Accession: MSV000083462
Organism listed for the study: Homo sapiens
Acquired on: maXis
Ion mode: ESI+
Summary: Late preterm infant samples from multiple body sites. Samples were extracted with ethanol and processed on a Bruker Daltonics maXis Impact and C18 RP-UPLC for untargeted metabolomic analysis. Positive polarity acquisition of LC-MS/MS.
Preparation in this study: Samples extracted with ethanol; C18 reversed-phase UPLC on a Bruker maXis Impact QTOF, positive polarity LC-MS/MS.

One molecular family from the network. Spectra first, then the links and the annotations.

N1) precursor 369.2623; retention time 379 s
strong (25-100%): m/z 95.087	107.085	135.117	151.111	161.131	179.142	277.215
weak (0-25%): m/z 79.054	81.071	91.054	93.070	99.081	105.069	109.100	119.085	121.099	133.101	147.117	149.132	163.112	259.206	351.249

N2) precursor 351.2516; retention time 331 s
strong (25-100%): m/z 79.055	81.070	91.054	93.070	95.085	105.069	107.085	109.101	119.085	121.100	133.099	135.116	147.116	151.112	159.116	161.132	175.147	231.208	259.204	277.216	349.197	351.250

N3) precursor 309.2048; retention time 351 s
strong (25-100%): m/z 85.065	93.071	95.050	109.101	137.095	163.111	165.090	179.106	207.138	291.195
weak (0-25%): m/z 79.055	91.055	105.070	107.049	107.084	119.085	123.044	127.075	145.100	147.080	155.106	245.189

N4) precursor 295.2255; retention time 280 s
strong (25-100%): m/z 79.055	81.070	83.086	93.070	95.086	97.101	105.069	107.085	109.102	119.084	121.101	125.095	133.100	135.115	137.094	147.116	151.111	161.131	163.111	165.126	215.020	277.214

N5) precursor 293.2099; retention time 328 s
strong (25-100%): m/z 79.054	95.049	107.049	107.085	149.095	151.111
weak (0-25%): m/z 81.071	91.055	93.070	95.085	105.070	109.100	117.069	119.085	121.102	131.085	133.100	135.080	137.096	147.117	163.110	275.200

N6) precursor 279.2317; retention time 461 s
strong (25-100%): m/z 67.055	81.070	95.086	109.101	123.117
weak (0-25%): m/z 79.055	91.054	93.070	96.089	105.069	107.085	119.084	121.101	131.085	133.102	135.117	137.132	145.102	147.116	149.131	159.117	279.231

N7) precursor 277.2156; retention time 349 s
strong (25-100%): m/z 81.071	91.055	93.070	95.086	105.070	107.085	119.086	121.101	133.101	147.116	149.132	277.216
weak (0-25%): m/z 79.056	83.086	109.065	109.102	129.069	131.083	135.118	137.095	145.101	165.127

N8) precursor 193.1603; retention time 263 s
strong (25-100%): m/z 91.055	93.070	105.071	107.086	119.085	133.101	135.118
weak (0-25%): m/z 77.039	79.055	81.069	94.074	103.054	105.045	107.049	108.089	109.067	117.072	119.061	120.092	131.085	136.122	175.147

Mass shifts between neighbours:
N6 - N7: 2.016 (+H2)
N5 - N7: 15.994 (+O)
N2 - N7: 74.036 (+C3H6O2)
N7 - N8: 84.055 (+C5H8O)
N3 - N5: 15.995 (+O)
N2 - N4: 56.026 (+C3H4O)
N1 - N4: 74.037 (+C3H6O2)

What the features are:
N6: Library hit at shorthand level: FA 18:3 | C18H30O2 | [M+H]+. (fatty acid)
N7: The ion is C18H29O2+.
N5: The ion is C18H29O3+. (p = 1.00)
N2: C21H35O4+; most likely C21H34O4 as [M+H]+. No structure assigned.
N8: The ion is C13H21O+.
N3: The ion is C18H29O4+. (p = 1.00)
N4: Ion formula probably C18H31O3+.
N1: C21H37O5+; most likely C21H36O5 as [M+H]+. No structure assigned.
